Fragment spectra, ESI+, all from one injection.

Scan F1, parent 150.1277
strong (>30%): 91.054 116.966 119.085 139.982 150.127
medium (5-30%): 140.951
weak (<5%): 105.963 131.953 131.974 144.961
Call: The ion is C10H16N+. Likely class: Benzene and substituted derivatives. Estimated probability 1.00. Retention time: 856 s.
Peak assignments: 91.054 C7H7+ (C3H9N lost); 119.085 C9H11+ (CH5N lost); 150.127 precursor

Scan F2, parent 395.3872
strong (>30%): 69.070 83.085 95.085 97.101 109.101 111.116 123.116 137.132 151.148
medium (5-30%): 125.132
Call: Ion C26H51O2+, likely [M+H]+ of C26H50O2; structure open. Estimated probability 0.80. Retention time: 679 s.
Peak assignments: 69.070 C5H9+; 83.085 C6H11+; 95.085 C7H11+; 97.101 C7H13+; 109.101 C8H13+; 111.116 C8H15+; 123.116 C9H15+; 125.132 C9H17+; 137.132 C10H17+; 151.148 C11H19+

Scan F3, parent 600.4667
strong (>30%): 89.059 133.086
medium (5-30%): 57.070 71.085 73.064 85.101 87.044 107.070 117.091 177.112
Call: Polidocanol, C30H62O10, [M+NH4]+, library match (level 2). SMILES CCCCCCCCCCCCOCCOCCOCCOCCOCCOCCOCCOCCOCCO The spectrum does not place double bonds or branches. (Organic oxygen compounds / Organooxygen compounds). Retention time: 637 s.
Peak assignments: 57.070 C4H9+; 71.085 C5H11+; 73.064 C4H9O+; 85.101 C6H13+; 87.044 C4H7O2+; 89.059 C4H9O2+; 107.070 C4H11O3+; 117.091 C6H13O2+; 133.086 C6H13O3+; 177.112 C8H17O4+

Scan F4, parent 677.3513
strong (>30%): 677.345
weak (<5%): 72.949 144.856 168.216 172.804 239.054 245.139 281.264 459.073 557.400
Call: No annotation. Retention time: 724 s.

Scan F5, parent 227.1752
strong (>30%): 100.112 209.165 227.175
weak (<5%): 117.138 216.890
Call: The ion is C12H23N2O2+. Estimated probability 1.00. Retention time: 875 s.
Peak assignments: 100.112 C6H14N+; 209.165 C12H21N2O+ (H2O lost); 227.175 precursor

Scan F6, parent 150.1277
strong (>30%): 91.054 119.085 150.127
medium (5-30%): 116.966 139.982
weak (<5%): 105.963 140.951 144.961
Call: The ion is C10H16N+. Likely class: Benzene and substituted derivatives. Estimated probability 1.00. Retention time: 869 s.
Peak assignments: 91.054 C7H7+ (C3H9N lost); 119.085 C9H11+ (CH5N lost); 150.127 precursor

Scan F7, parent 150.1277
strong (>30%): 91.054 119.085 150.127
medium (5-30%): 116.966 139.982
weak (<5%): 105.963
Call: The ion is C10H16N+. Likely class: Benzene and substituted derivatives. Estimated probability 1.00. Retention time: 880 s.
Peak assignments: 91.054 C7H7+ (C3H9N lost); 119.085 C9H11+ (CH5N lost); 150.127 precursor

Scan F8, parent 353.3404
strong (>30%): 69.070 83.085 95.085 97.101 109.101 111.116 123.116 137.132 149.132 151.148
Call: Ion C23H45O2+, likely [M+H]+ of C23H44O2; structure open. Estimated probability 0.91. Retention time: 650 s.
Peak assignments: 69.070 C5H9+; 83.085 C6H11+; 95.085 C7H11+; 97.101 C7H13+; 109.101 C8H13+; 111.116 C8H15+; 123.116 C9H15+; 137.132 C10H17+; 149.132 C11H17+; 151.148 C11H19+

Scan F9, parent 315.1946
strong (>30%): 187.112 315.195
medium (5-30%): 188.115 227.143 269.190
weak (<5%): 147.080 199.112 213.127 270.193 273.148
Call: C20H26O3, seen as [M+H]+. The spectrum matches 1,4a-dimethyl-9-oxo-7-propan-2-yl-3,4,10,10a-tetrahydro-2H-phenanthrene-1-carboxylic acid, CC(C)c1ccc2c(c1)C(=O)CC1C(C)(C(=O)O)CCCC21C (MSI level 2). Compound class: Prenol lipids. Retention time: 547 s.
Peak assignments: 147.080 C10H11O+; 187.112 C13H15O+; 199.112 C14H15O+; 213.127 C15H17O+; 227.143 C16H19O+ (C4H8O2 lost); 269.190 C19H25O+ (CH2O2 lost); 273.148 C17H21O3+ (C3H6 lost); 315.195 precursor

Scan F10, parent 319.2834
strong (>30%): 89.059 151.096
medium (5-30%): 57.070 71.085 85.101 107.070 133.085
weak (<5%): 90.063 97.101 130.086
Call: Triethylene Glycol Monododecyl Ether, C18H38O4, [M+H]+, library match (level 2). SMILES C(COCCOCCCCCCCCCCCC)OCCO Branching and double-bond position are not determined by this spectrum. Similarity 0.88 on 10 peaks. Retention time: 569 s.
Peak assignments: 57.070 C4H9+; 71.085 C5H11+; 85.101 C6H13+; 97.101 C7H13+; 107.070 C4H11O3+; 151.096 C6H15O4+

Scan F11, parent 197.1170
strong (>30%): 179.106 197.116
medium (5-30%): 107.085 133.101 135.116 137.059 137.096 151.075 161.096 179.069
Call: C11H16O3, [M+H]+: Loliolide or an isomer (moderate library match). C1(=O)C=C2C(C)(C)CC(O)CC2(C)O1. Class: Organoheterocyclic compounds > Benzofurans. Retention time: 862 s.
Peak assignments: 107.085 C8H11+ (C3H6O3 lost); 133.101 C10H13+ (CH2O2 + H2O lost); 135.116 C10H15+ (CH2O3 lost); 137.059 C8H9O2+ (C3H8O lost); 137.096 C9H13O+ (C2H4O2 lost); 151.075 C9H11O2+ (C2H6O lost); 161.096 C11H13O+ (2 H2O lost); 179.106 C11H15O2+ (H2O lost); 197.116 precursor

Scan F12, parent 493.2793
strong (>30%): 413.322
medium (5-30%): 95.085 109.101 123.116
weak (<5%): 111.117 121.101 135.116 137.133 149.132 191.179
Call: Ion C22H46NaO8S+, likely [M+Na]+ of C22H46O8S; structure open. Estimated probability 0.91. Retention time: 696 s.
Peak assignments: 95.085 C7H11+; 109.101 C8H13+; 123.116 C9H15+; 413.322 C22H46NaO5+ (SO3 lost)

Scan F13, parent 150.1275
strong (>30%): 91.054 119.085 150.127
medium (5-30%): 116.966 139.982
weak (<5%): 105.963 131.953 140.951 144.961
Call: The ion is C10H16N+. Likely class: Benzene and substituted derivatives. Estimated probability 1.00. Retention time: 867 s.
Peak assignments: 91.054 C7H7+ (C3H9N lost); 119.085 C9H11+ (CH5N lost); 150.127 precursor

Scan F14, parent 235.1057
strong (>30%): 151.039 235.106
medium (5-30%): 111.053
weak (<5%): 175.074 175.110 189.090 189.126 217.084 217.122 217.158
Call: Not annotated. Retention time: 887 s.

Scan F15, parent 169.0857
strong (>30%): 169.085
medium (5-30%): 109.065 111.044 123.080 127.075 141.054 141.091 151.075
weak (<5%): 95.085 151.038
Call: Ion C9H13O3+, likely [M+H]+ of C9H12O3; structure open. Estimated probability 0.83. Retention time: 887 s.
Candidates for C9H12O3 [M+H]+, with the chance of each: 3-methyl-2-(3-oxobutyl)-2H-furan-5-one, CC(=O)CCC1OC(=O)C=C1C: 0.11; 3,5-dimethyl-5-(2-oxopropyl)furan-2-one, CC(=O)CC1(C)C=C(C)C(=O)O1: 0.04; 8-oxaspiro[4.5]decane-7,9-dione, O=C1CC2(CCCC2)CC(=O)O1: 0.03; none of these: 0.82
Peak assignments: 95.085 C7H11+ (C2H2O3 lost); 109.065 C7H9O+ (C2H4O2 lost); 111.044 C6H7O2+ (C3H6O lost); 123.080 C8H11O+ (CH2O2 lost); 127.075 C7H11O2+ (C2H2O lost); 141.054 C7H9O3+ (C2H4 lost); 141.091 C8H13O2+ (CO lost); 151.075 C9H11O2+ (H2O lost); 169.085 precursor

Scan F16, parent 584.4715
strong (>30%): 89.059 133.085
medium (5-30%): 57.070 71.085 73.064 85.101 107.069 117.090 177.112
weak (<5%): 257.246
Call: Ion C30H66NO9+, likely [M+NH4]+ of C30H62O9; structure open. Likely class: Organooxygen compounds. Estimated probability 0.97. Retention time: 635 s.
Candidates for C30H62O9 [M+NH4]+, with the chance of each: CCCCCCCCCCCCCCOCCOCCOCCOCCOCCOCCOCCOCCO: 0.53; none of these: 0.47
Peak assignments: 57.070 C4H9+; 71.085 C5H11+; 73.064 C4H9O+; 85.101 C6H13+; 89.059 C4H9O2+; 107.069 C4H11O3+; 117.090 C6H13O2+; 133.085 C6H13O3+; 177.112 C8H17O4+; 257.246 C16H33O2+

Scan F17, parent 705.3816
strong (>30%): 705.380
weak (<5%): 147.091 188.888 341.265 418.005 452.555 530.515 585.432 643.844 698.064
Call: Not annotated. Retention time: 714 s.

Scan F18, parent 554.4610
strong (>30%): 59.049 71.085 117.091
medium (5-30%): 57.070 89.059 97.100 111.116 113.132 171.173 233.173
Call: Ion C29H64NO8+, likely [M+NH4]+ of C29H60O8; structure open. Likely class: Organooxygen compounds. Estimated probability 0.97. Retention time: 646 s.
Candidates for C29H60O8 [M+NH4]+, with the chance of each: CCCCCCCCOCC(C)OCC(C)OCC(C)OCC(C)OCC(C)OCC(C)OCC(C)O (in silico): 0.14; CCCCC(CC)COCC(C)OCC(C)OCC(C)OCC(C)OCC(C)OCC(C)OCC(C)O (in silico): 0.06; none of these: 0.80
Peak assignments: 57.070 C4H9+; 59.049 C3H7O+; 71.085 C5H11+; 97.100 C7H13+; 111.116 C8H15+; 113.132 C8H17+; 117.091 C6H13O2+; 171.173 C11H23O+; 233.173 C12H25O4+

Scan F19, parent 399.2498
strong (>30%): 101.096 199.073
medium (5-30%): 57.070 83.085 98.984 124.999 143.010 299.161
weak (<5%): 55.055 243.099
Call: Putatively Tri(butoxyethyl)phosphate (C18H39O7P, [M+H]+): CCCCOCCOP(=O)(OCCOCCCC)OCCOCCCC. Belongs to Organic phosphoric acids and derivatives. Retention time: 575 s.
Peak assignments: 57.070 C4H9+; 83.085 C6H11+; 98.984 H4O4P+; 101.096 C6H13O+; 124.999 C2H6O4P+; 143.010 C2H8O5P+; 199.073 C6H16O5P+; 243.099 C8H20O6P+; 299.161 C12H28O6P+

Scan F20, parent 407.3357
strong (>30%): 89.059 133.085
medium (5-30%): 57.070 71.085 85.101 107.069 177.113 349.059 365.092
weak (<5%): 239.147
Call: [M+H]+ of C22H46O6. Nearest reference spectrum Laureth-5, CCCCCCCCCCCCOCCOCCOCCOCCOCCO; the fit is partial, so an isomer is as likely. Branching and double-bond position are not determined by this spectrum. Belongs to Organooxygen compounds. Retention time: 599 s.
Peak assignments: 57.070 C4H9+; 71.085 C5H11+; 85.101 C6H13+; 239.147 C10H23O6+

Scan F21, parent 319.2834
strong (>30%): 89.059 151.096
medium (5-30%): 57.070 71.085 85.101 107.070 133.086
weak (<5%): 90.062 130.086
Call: Neutral formula C18H38O4 ([M+H]+); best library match Triethylene Glycol Monododecyl Ether, SMILES CCCCCCCCCCCCOCCOCCOCCO. Chain, branch and double-bond positions are not determined. Retention time: 610 s.
Peak assignments: 57.070 C4H9+; 71.085 C5H11+; 85.101 C6H13+; 107.070 C4H11O3+; 151.096 C6H15O4+

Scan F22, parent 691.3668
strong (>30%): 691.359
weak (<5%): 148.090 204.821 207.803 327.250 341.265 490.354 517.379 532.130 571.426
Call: Unknown. Retention time: 724 s.

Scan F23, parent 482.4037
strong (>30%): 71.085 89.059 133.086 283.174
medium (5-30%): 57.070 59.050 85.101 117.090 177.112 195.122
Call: Ion C25H56NO7+, likely [M+NH4]+ of C25H52O7; structure open. Likely class: Organooxygen compounds. Estimated probability 0.96. Retention time: 620 s.
Candidates for C25H52O7 [M+NH4]+, with the chance of each: CCCCCCCCCCCCCOCCOCCOCCOCCOCCOCCO: 0.30; CC(C)CCCCCCCCCCOCCOCCOCCOCCOCCOCCO: 0.11; none of these: 0.59
Peak assignments: 57.070 C4H9+; 59.050 C3H7O+; 71.085 C5H11+; 85.101 C6H13+; 117.090 C6H13O2+; 195.122 C8H19O5+; 283.174 C12H27O7+

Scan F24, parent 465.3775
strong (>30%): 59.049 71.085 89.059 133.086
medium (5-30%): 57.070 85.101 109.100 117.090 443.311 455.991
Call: Ion C25H53O7+, likely [M+H]+ of C25H52O7; structure open. Likely class: Organooxygen compounds. Estimated probability 0.94. Retention time: 621 s.
Candidates for C25H52O7 [M+H]+, with the chance of each: CCCCCCCCCCCCCOCCOCCOCCOCCOCCOCCO: 0.19; CCCCCCCCCCCCOCC(C)OCCOCCOCCOCCOCCO (in silico): 0.04; none of these: 0.77
Peak assignments: 57.070 C4H9+; 59.049 C3H7O+; 71.085 C5H11+; 85.101 C6H13+; 109.100 C8H13+; 117.090 C6H13O2+

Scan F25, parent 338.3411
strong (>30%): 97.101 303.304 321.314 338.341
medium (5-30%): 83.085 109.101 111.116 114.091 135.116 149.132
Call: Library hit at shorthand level: FA 22:1 amide | C22H43NO | [M+H]+. Class: fatty acid amide. Retention time: 690 s.
Peak assignments: 83.085 C6H11+; 97.101 C7H13+; 109.101 C8H13+; 111.116 C8H15+; 114.091 C6H12NO+; 135.116 C10H15+; 149.132 C11H17+; 303.304 C22H39+ (H2O + NH3 lost); 321.314 C22H41O+ (NH3 lost); 338.341 precursor

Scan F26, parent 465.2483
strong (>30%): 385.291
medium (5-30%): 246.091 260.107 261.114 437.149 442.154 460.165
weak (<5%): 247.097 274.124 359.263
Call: Unknown. Retention time: 579 s.

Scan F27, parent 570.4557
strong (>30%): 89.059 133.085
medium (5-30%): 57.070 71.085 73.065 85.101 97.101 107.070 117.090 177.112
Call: Ion C29H64NO9+, likely [M+NH4]+ of C29H60O9; structure open. Likely class: Organooxygen compounds. Estimated probability 0.96. Retention time: 683 s.
Candidates for C29H60O9 [M+NH4]+, with the chance of each: CCCCCCCCCCCCCOCCOCCOCCOCCOCCOCCOCCOCCO: 0.54; CC(C)CCCCCCCCCCOCCOCCOCCOCCOCCOCCOCCOCCO: 0.05; CCCCCCCCCCCC(C)OCCOCCOCCOCCOCCOCCOCCOCCO: 0.04; none of these: 0.37
Peak assignments: 57.070 C4H9+; 71.085 C5H11+; 73.065 C4H9O+; 85.101 C6H13+; 89.059 C4H9O2+; 97.101 C7H13+; 107.070 C4H11O3+; 117.090 C6H13O2+; 133.085 C6H13O3+; 177.112 C8H17O4+

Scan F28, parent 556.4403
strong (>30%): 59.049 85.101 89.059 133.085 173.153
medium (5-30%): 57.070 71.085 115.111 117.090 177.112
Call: Ion C28H62NO9+, likely [M+NH4]+ of C28H58O9; structure open. Likely class: Organooxygen compounds. Estimated probability 0.95. Retention time: 590 s.
Candidates for C28H58O9 [M+NH4]+, with the chance of each: Octaethylene glycol monododecyl ether, CCCCCCCCCCCCOCCOCCOCCOCCOCCOCCOCCOCCO: 0.30; CCCCCCOCCOCCOCCOCCOCCOCCOCCOCCOCCCCCC: 0.05; CCCCOCC(C)OCC(C)OCC(C)OCC(C)OCC(C)OCC(C)OCC(C)OCC(C)O: 0.03; none of these: 0.62
Peak assignments: 57.070 C4H9+; 59.049 C3H7O+; 71.085 C5H11+; 85.101 C6H13+; 89.059 C4H9O2+; 115.111 C7H15O+; 117.090 C6H13O2+; 133.085 C6H13O3+; 173.153 C10H21O2+; 177.112 C8H17O4+

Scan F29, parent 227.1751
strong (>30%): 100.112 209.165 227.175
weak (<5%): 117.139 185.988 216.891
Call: The ion is C12H23N2O2+. Estimated probability 1.00. Retention time: 863 s.
Peak assignments: 100.112 C6H14N+; 209.165 C12H21N2O+ (H2O lost); 227.175 precursor

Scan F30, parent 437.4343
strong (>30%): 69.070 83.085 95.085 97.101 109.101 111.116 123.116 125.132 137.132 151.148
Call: The ion is C29H57O2+. Estimated probability 0.96. Retention time: 710 s.
Peak assignments: 69.070 C5H9+; 83.085 C6H11+; 95.085 C7H11+; 97.101 C7H13+; 109.101 C8H13+; 111.116 C8H15+; 123.116 C9H15+; 125.132 C9H17+; 137.132 C10H17+; 151.148 C11H19+

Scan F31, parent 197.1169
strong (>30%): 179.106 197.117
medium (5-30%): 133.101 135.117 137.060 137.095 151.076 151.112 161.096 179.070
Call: Tentative: Loliolide (C11H16O3, [M+H]+), CC1(C)CC(O)CC2(C)OC(=O)C=C12, or a close isomer. Compound class: Benzofurans. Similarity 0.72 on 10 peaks. Retention time: 878 s.
Peak assignments: 133.101 C10H13+ (CH2O2 + H2O lost); 135.117 C10H15+ (CH2O3 lost); 137.060 C8H9O2+ (C3H8O lost); 137.095 C9H13O+ (C2H4O2 lost); 151.076 C9H11O2+ (C2H6O lost); 151.112 C10H15O+ (CH2O2 lost); 161.096 C11H13O+ (2 H2O lost); 179.106 C11H15O2+ (H2O lost); 197.117 precursor

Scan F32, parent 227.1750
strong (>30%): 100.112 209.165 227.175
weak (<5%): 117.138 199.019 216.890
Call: The ion is C12H23N2O2+. Estimated probability 1.00. Retention time: 861 s.
Peak assignments: 100.112 C6H14N+; 209.165 C12H21N2O+ (H2O lost); 227.175 precursor

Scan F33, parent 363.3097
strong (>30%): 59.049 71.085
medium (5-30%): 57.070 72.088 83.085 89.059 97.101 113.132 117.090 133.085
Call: Ion C20H43O5+, likely [M+H]+ of C20H42O5; structure open. Likely class: Organooxygen compounds. Estimated probability 0.98. Retention time: 607 s.
Candidates for C20H42O5 [M+H]+, with the chance of each: CCCCC(CC)COCC(C)OCC(C)OCC(C)OCC(C)O: 0.17; CCCCCCCCOCC(C)OCC(C)OCC(C)OCC(C)O: 0.14; 3,6,9,12-Tetraoxatetracosan-1-ol, CCCCCCCCCCCCOCCOCCOCCOCCO: 0.07; 2-[2-[2-(2-octoxypropoxy)propoxy]propoxy]propan-1-ol, CCCCCCCCOC(C)COC(C)COC(C)COC(C)CO: 0.04; CCCCC(CC)COC(C)COC(C)COC(C)COC(C)CO: 0.03; none of these: 0.55
Peak assignments: 57.070 C4H9+; 59.049 C3H7O+; 71.085 C5H11+; 83.085 C6H11+; 97.101 C7H13+; 113.132 C8H17+; 117.090 C6H13O2+

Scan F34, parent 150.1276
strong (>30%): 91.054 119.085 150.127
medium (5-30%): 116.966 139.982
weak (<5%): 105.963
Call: The ion is C10H16N+. Likely class: Benzene and substituted derivatives. Estimated probability 1.00. Retention time: 881 s.
Peak assignments: 91.054 C7H7+ (C3H9N lost); 119.085 C9H11+ (CH5N lost); 150.127 precursor

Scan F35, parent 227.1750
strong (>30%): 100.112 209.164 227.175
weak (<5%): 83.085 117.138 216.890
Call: The ion is C12H23N2O2+. Estimated probability 1.00. Retention time: 887 s.
Peak assignments: 100.112 C6H14N+; 209.164 C12H21N2O+ (H2O lost); 227.175 precursor

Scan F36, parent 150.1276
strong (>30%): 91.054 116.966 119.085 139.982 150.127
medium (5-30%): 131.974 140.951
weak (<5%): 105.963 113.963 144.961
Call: The ion is C10H16N+. Likely class: Benzene and substituted derivatives. Estimated probability 1.00. Retention time: 854 s.
Peak assignments: 91.054 C7H7+ (C3H9N lost); 119.085 C9H11+ (CH5N lost); 150.127 precursor

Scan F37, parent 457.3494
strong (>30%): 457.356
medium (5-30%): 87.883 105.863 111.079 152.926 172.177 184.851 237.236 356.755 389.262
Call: No confident match or formula. Retention time: 837 s.

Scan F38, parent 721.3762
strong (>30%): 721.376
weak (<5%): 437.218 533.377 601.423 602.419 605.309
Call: Unknown. Retention time: 686 s.

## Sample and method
Source given for the study: environmental samples
MS platform: LTQ Orbitrap Elite
Material: sea spray aerosol on filter
Project: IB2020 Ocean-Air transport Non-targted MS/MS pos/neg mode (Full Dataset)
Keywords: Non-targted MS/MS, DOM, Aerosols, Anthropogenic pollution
